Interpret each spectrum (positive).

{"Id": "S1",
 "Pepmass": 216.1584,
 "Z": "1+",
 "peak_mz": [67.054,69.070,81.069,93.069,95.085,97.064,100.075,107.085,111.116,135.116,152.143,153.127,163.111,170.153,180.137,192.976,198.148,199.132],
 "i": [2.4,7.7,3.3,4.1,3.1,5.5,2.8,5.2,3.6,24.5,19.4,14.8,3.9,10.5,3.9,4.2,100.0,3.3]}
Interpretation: Likely formula C11H21NO3 ([M+H]+, ion C11H22NO3+). (p = 1.00). RT 5.4 min.
Peak assignments: 69.070 C5H9+ | 93.069 C7H9+ | 97.064 C6H9O+ | 107.085 C8H11+ | 135.116 C10H15+ (CH7NO3 lost) | 152.143 C10H18N+ (CH2O2 + H2O lost) | 153.127 C10H17O+ (CH5NO2 lost) | 170.153 C10H20NO+ (CH2O2 lost) | 198.148 C11H20NO2+ (H2O lost)
Ranked candidates for C11H21NO3 [M+H]+: 19% 11-amino-11-oxoundecanoic acid, NC(=O)CCCCCCCCCC(=O)O (in silico) | 3% 11-amino-2-oxoundecanoic acid, NCCCCCCCCCC(=O)C(=O)O | 78% none of these

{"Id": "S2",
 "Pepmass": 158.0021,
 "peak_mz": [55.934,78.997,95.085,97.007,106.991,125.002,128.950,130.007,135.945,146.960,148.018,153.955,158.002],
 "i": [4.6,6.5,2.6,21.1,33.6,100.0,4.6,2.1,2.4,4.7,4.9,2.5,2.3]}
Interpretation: No confident match or formula. RT 4.0 min.

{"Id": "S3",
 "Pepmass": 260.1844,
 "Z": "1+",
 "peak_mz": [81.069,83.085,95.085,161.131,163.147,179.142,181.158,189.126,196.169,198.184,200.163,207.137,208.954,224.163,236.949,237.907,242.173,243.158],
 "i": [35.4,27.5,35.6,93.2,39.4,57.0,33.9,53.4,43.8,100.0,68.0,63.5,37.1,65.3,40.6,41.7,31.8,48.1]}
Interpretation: Ion formula C13H26NO4+; adduct and structure open. (p = 0.99). RT 5.2 min.
Peak assignments: 81.069 C6H9+ | 83.085 C6H11+ | 95.085 C7H11+ | 161.131 C12H17+ (CH9NO4 lost) | 163.147 C12H19+ (CH7NO4 lost) | 179.142 C12H19O+ (CH7NO3 lost) | 181.158 C12H21O+ (CH5NO3 lost) | 189.126 C13H17O+ (H9NO3 lost) | 196.169 C12H22NO+ (CH2O2 + H2O lost) | 198.184 C12H24NO+ (CH2O3 lost) | 200.163 C11H22NO2+ (C2H4O2 lost) | 207.137 C13H19O2+ (2 H2O + NH3 lost) | 224.163 C13H22NO2+ (2 H2O lost) | 242.173 C13H24NO3+ (H2O lost) | 243.158 C13H23O4+ (NH3 lost)

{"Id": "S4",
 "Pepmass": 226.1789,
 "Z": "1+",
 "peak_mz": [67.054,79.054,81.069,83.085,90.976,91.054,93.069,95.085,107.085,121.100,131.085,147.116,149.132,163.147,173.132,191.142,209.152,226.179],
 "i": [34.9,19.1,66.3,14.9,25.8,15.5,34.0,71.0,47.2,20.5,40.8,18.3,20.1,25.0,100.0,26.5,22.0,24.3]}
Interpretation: Ion formula C13H24NO2+; adduct and structure open. (p = 1.00). RT 5.5 min.
Peak assignments: 67.054 C5H7+ | 79.054 C6H7+ | 81.069 C6H9+ | 83.085 C6H11+ | 91.054 C7H7+ | 93.069 C7H9+ | 95.085 C7H11+ | 107.085 C8H11+ | 121.100 C9H13+ | 131.085 C10H11+ (C3H13NO2 lost) | 147.116 C11H15+ (C2H9NO2 lost) | 149.132 C11H17+ (C2H7NO2 lost) | 163.147 C12H19+ (CH5NO2 lost) | 173.132 C13H17+ (2 H2O + NH3 lost) | 191.142 C13H19O+ (H2O + NH3 lost) | 209.152 C13H21O2+ (NH3 lost) | 226.179 precursor

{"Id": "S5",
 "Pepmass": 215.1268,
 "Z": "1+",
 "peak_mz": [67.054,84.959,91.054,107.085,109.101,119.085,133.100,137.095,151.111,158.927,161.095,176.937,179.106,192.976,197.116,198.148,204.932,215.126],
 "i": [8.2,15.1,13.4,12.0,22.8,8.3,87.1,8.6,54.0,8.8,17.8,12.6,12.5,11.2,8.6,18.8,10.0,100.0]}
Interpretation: Likely formula C11H18O4 ([M+H]+, ion C11H19O4+). (p = 0.95). RT 5.5 min.
Peak assignments: 67.054 C5H7+ | 91.054 C7H7+ | 107.085 C8H11+ | 109.101 C8H13+ | 119.085 C9H11+ (C2H8O4 lost) | 133.100 C10H13+ (CH6O4 lost) | 137.095 C9H13O+ (C2H6O3 lost) | 151.111 C10H15O+ (CH2O2 + H2O lost) | 161.095 C11H13O+ (3 H2O lost) | 179.106 C11H15O2+ (2 H2O lost) | 197.116 C11H17O3+ (H2O lost) | 215.126 precursor

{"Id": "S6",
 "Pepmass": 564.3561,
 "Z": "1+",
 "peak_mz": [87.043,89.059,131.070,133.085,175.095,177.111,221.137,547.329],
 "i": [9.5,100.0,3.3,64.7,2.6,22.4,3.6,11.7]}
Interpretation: Putatively dodecaethylene glycol (C24H50O13, [M+NH4]+): OCCOCCOCCOCCOCCOCCOCCOCCOCCOCCOCCOCCO. RT 4.2 min.
Peak assignments: 87.043 C4H7O2+ | 89.059 C4H9O2+ | 131.070 C6H11O3+ | 133.085 C6H13O3+ | 175.095 C8H15O4+ | 177.111 C8H17O4+ | 221.137 C10H21O5+ | 547.329 C24H51O13+ (NH3 lost)

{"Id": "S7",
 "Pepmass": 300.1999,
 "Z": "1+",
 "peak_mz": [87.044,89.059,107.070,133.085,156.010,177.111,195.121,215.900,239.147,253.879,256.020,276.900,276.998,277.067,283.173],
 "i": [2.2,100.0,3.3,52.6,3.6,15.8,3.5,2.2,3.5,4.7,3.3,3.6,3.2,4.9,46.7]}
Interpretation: Best structure, with high confidence: Hexaethylene glycol, OCCOCCOCCOCCOCCOCCO (C12H26O7, [M+NH4]+). (p = 0.94). RT 2.9 min.
Peak assignments: 89.059 C4H9O2+ | 133.085 C6H13O3+ | 283.173 C12H27O7+ (NH3 lost)
Ranked candidates for C12H26O7 [M+NH4]+: 94% Hexaethylene glycol, OCCOCCOCCOCCOCCOCCO | 6% none of these

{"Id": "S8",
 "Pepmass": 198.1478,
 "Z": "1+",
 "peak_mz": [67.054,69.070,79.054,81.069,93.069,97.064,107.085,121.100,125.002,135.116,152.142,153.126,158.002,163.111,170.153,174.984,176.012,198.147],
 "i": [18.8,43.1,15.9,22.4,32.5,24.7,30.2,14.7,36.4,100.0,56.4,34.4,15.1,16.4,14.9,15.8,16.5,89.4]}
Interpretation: Ion formula C11H20NO2+; adduct and structure open. (p = 0.98). RT 5.5 min.
Peak assignments: 67.054 C5H7+ | 69.070 C5H9+ | 79.054 C6H7+ | 81.069 C6H9+ | 93.069 C7H9+ | 97.064 C6H9O+ | 107.085 C8H11+ (C3H9NO2 lost) | 121.100 C9H13+ (C2H7NO2 lost) | 135.116 C10H15+ (CH5NO2 lost) | 152.142 C10H18N+ (CH2O2 lost) | 153.126 C10H17O+ (CH3NO lost) | 163.111 C11H15O+ (H2O + NH3 lost) | 170.153 C10H20NO+ (CO lost) | 198.147 precursor

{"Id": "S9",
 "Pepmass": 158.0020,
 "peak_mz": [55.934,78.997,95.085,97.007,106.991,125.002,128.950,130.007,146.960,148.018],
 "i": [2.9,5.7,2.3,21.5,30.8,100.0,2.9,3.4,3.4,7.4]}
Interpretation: Unassigned. RT 5.7 min.

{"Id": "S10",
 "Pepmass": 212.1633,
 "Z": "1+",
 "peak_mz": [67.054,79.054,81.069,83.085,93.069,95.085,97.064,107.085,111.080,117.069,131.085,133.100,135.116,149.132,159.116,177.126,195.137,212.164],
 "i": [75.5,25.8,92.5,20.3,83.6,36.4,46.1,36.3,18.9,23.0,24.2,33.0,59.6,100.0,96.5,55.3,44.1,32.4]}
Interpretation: Ion formula C12H22NO2+; adduct and structure open. (p = 1.00). RT 4.7 min.
Peak assignments: 67.054 C5H7+ | 79.054 C6H7+ | 81.069 C6H9+ | 83.085 C6H11+ | 93.069 C7H9+ | 95.085 C7H11+ | 97.064 C6H9O+ | 107.085 C8H11+ | 111.080 C7H11O+ | 117.069 C9H9+ (C3H13NO2 lost) | 131.085 C10H11+ (C2H11NO2 lost) | 133.100 C10H13+ (C2H9NO2 lost) | 135.116 C10H15+ (C2H7NO2 lost) | 149.132 C11H17+ (CH5NO2 lost) | 159.116 C12H15+ (2 H2O + NH3 lost) | 177.126 C12H17O+ (H2O + NH3 lost) | 195.137 C12H19O2+ (NH3 lost) | 212.164 precursor

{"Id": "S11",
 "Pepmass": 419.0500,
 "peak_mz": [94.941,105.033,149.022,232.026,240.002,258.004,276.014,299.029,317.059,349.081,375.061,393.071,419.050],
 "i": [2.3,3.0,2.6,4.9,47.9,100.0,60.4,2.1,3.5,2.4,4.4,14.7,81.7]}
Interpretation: No annotation. RT 3.1 min.

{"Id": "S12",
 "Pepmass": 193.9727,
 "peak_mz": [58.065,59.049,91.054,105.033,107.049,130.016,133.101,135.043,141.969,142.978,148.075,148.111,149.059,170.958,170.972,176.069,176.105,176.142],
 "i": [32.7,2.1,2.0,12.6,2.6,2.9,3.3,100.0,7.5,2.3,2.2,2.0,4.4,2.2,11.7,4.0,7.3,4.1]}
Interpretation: No confident match or formula. RT 4.7 min.

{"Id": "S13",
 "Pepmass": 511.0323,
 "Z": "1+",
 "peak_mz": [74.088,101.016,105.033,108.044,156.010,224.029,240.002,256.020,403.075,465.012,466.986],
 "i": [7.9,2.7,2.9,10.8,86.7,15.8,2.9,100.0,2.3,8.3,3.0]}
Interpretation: Not annotated. RT 3.1 min.

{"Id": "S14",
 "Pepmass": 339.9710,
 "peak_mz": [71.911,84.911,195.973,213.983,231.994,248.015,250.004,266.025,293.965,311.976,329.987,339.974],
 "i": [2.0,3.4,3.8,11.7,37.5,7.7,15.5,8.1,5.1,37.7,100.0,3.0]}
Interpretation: No confident match or formula. RT 2.9 min.

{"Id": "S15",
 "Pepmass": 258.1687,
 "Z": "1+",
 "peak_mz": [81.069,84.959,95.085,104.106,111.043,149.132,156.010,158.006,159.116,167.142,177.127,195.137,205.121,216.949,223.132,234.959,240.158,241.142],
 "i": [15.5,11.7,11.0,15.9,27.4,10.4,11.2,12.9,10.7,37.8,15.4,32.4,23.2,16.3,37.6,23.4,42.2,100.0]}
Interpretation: Ion formula C13H24NO4+; adduct and structure open. (p = 1.00). RT 5.1 min.
Peak assignments: 81.069 C6H9+ | 95.085 C7H11+ | 111.043 C6H7O2+ | 149.132 C11H17+ | 159.116 C12H15+ (CH9NO4 lost) | 167.142 C11H19O+ (C2H5NO3 lost) | 177.127 C12H17O+ (CH7NO3 lost) | 195.137 C12H19O2+ (CH5NO2 lost) | 205.121 C13H17O2+ (2 H2O + NH3 lost) | 223.132 C13H19O3+ (H2O + NH3 lost) | 240.158 C13H22NO3+ (H2O lost) | 241.142 C13H21O4+ (NH3 lost)

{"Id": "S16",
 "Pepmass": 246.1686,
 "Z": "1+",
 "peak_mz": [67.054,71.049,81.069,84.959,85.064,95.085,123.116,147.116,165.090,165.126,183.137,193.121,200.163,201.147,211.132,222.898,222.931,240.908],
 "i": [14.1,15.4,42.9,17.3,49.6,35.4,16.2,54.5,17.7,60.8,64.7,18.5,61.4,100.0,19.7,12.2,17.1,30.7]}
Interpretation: Ion formula C12H24NO4+; adduct and structure open. (p = 1.00). RT 4.9 min.
Peak assignments: 67.054 C5H7+ | 71.049 C4H7O+ | 81.069 C6H9+ | 85.064 C5H9O+ | 95.085 C7H11+ | 123.116 C9H15+ | 147.116 C11H15+ (CH9NO4 lost) | 165.090 C10H13O2+ (C2H11NO2 lost) | 165.126 C11H17O+ (CH7NO3 lost) | 183.137 C11H19O2+ (CH5NO2 lost) | 193.121 C12H17O2+ (2 H2O + NH3 lost) | 200.163 C11H22NO2+ (CH2O2 lost) | 201.147 C11H21O3+ (CH3NO lost) | 211.132 C12H19O3+ (H2O + NH3 lost)

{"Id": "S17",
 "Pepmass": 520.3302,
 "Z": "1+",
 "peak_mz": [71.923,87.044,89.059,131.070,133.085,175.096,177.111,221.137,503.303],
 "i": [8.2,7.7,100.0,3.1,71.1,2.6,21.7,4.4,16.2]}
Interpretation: [M+NH4]+ of undecaethylene glycol (C22H46O12); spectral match. OCCOCCOCCOCCOCCOCCOCCOCCOCCOCCOCCO. RT 4.0 min.
Peak assignments: 87.044 C4H7O2+ | 89.059 C4H9O2+ | 131.070 C6H11O3+ | 133.085 C6H13O3+ | 175.096 C8H15O4+ | 177.111 C8H17O4+ | 221.137 C10H21O5+ | 503.303 C22H47O12+ (NH3 lost)

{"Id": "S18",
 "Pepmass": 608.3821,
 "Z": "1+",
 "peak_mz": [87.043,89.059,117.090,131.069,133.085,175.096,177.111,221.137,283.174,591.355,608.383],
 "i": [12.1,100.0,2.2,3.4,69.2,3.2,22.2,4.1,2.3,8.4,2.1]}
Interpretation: C26H54O14, [M+NH4]+: HO-PEG13-OH or an isomer (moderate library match). OCCOCCOCCOCCOCCOCCOCCOCCOCCOCCOCCOCCOCCO. RT 4.4 min.
Peak assignments: 87.043 C4H7O2+ | 89.059 C4H9O2+ | 117.090 C6H13O2+ | 133.085 C6H13O3+ | 177.111 C8H17O4+ | 221.137 C10H21O5+ | 591.355 C26H55O14+ (NH3 lost) | 608.383 precursor

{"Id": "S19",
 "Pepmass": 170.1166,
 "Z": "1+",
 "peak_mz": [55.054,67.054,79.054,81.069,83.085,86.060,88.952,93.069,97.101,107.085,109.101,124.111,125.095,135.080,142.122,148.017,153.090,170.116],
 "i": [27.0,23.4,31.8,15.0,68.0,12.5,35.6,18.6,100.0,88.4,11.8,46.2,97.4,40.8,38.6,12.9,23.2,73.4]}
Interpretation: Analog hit: Azelaic acid | O=C(O)CCCCCCCC(=O)O | [M+H-H2O]+ | delta -0.9840 | +HN -O. That gives C9H16NO2+. The link is tentative. RT 3.8 min.
Peak assignments: 55.054 C4H7+ | 67.054 C5H7+ | 79.054 C6H7+ (C3H9NO2 lost) | 81.069 C6H9+ (C3H7NO2 lost) | 83.085 C6H11+ (C3H5NO2 lost) | 93.069 C7H9+ (C2H7NO2 lost) | 97.101 C7H13+ (C2H3NO2 lost) | 107.085 C8H11+ (CH5NO2 lost) | 124.111 C8H14N+ (CH2O2 lost) | 125.095 C8H13O+ (CH3NO lost) | 135.080 C9H11O+ (H2O + NH3 lost) | 153.090 C9H13O2+ (NH3 lost) | 170.116 precursor

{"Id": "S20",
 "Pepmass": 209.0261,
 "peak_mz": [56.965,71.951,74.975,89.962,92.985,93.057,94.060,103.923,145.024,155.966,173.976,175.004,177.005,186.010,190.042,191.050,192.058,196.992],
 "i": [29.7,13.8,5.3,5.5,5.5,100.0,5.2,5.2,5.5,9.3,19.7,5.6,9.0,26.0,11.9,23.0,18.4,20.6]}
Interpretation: No annotation. RT 2.9 min.

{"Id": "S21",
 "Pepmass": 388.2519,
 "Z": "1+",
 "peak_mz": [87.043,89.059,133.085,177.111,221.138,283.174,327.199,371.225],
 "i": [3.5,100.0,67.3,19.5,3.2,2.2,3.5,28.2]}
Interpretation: Best structure, with high confidence: Octaethylene glycol, OCCOCCOCCOCCOCCOCCOCCOCCO (C16H34O9, [M+NH4]+). (p = 0.91). RT 3.4 min.
Peak assignments: 89.059 C4H9O2+ | 133.085 C6H13O3+ | 177.111 C8H17O4+ | 371.225 C16H35O9+ (NH3 lost)
Ranked candidates for C16H34O9 [M+NH4]+: 91% Octaethylene glycol, OCCOCCOCCOCCOCCOCCOCCOCCO | 9% none of these

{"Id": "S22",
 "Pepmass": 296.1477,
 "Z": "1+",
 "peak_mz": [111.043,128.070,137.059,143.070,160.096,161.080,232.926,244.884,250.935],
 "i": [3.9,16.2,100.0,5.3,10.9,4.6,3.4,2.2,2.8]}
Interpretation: Likely formula C15H21NO5 ([M+H]+, ion C15H22NO5+). Class: Phenols. (p = 1.00). RT 4.1 min.
Peak assignments: 128.070 C6H10NO2+ | 137.059 C8H9O2+ | 143.070 C7H11O3+ | 160.096 C7H14NO3+ | 161.080 C7H13O4+
Ranked candidates for C15H21NO5 [M+H]+: 17% COc1cc(CNC(=O)CCCCCC(=O)O)ccc1O (in silico) | 83% none of these

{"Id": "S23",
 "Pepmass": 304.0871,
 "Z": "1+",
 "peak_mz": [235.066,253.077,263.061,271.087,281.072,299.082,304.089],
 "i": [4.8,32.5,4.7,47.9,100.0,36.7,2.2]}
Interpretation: Not annotated. RT 3.0 min.

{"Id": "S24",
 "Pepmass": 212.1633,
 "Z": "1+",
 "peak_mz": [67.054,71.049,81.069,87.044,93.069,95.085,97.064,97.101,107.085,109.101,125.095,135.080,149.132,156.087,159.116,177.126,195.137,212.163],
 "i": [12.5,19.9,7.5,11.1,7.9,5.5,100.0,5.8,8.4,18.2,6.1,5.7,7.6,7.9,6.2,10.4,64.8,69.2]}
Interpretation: Ion formula C12H22NO2+; adduct and structure open. (p = 0.99). RT 4.2 min.
Peak assignments: 67.054 C5H7+ | 71.049 C4H7O+ | 81.069 C6H9+ | 87.044 C4H7O2+ | 93.069 C7H9+ | 95.085 C7H11+ | 97.064 C6H9O+ | 97.101 C7H13+ | 107.085 C8H11+ | 109.101 C8H13+ | 125.095 C8H13O+ (C4H9NO lost) | 135.080 C9H11O+ (C3H11NO lost) | 149.132 C11H17+ (CH5NO2 lost) | 159.116 C12H15+ (2 H2O + NH3 lost) | 177.126 C12H17O+ (H2O + NH3 lost) | 195.137 C12H19O2+ (NH3 lost) | 212.163 precursor

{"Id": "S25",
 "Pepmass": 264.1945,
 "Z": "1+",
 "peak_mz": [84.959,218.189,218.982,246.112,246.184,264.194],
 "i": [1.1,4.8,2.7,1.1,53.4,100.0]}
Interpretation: Likely formula C16H25NO2 ([M+H]+, ion C16H26NO2+). (p = 0.97). RT 5.7 min.
Peak assignments: 218.189 C15H24N+ (CH2O2 lost) | 246.184 C16H24NO+ (H2O lost) | 264.194 precursor
Ranked candidates for C16H25NO2 [M+H]+: 10% 11-pyridin-4-ylundecanoic acid, O=C(O)CCCCCCCCCCc1ccncc1 | 9% 11-pyridin-2-ylundecanoic acid, O=C(O)CCCCCCCCCCc1ccccn1 | 81% none of these

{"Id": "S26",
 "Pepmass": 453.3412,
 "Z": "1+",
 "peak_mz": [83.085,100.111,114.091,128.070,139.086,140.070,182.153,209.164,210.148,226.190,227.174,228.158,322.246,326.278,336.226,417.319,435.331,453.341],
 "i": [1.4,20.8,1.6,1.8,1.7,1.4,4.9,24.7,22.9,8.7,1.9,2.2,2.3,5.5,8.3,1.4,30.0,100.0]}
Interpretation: Ion formula C24H45N4O4+; adduct and structure open. (p = 1.00). RT 4.3 min.
Peak assignments: 83.085 C6H11+ | 100.111 C6H14N+ | 114.091 C6H12NO+ | 128.070 C6H10NO2+ | 139.086 C7H11N2O+ | 140.070 C7H10NO2+ | 182.153 C11H20NO+ | 209.164 C12H21N2O+ | 210.148 C12H20NO2+ | 226.190 C12H24N3O+ | 227.174 C12H23N2O2+ | 228.158 C12H22NO3+ | 326.278 C18H36N3O2+ | 336.226 C18H30N3O3+ | 417.319 C24H41N4O2+ (2 H2O lost) | 435.331 C24H43N4O3+ (H2O lost) | 453.341 precursor

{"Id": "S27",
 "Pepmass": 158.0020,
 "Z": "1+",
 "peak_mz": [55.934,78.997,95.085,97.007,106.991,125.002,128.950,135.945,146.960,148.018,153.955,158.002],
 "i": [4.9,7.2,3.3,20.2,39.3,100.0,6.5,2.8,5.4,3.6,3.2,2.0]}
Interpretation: Not annotated. RT 3.4 min.

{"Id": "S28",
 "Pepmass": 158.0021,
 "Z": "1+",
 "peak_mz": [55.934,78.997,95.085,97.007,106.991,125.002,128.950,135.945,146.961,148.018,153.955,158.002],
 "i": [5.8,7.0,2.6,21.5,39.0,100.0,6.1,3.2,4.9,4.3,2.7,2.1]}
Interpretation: Not annotated. RT 3.8 min.

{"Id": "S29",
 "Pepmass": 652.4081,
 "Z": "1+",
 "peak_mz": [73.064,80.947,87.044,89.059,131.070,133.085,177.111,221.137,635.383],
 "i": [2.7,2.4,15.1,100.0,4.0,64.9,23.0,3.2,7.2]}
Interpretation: Tentative: HO-PEG14-OH (C28H58O15, [M+NH4]+), OCCOCCOCCOCCOCCOCCOCCOCCOCCOCCOCCOCCOCCOCCO, or a close isomer. RT 4.5 min.
Peak assignments: 73.064 C4H9O+ | 87.044 C4H7O2+ | 89.059 C4H9O2+ | 131.070 C6H11O3+ | 133.085 C6H13O3+ | 177.111 C8H17O4+ | 221.137 C10H21O5+

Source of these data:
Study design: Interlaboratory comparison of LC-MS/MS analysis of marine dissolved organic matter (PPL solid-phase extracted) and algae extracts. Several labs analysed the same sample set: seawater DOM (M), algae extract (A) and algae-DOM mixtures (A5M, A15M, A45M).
Run details: method: laboratory 30; run type: pooled QC
Title: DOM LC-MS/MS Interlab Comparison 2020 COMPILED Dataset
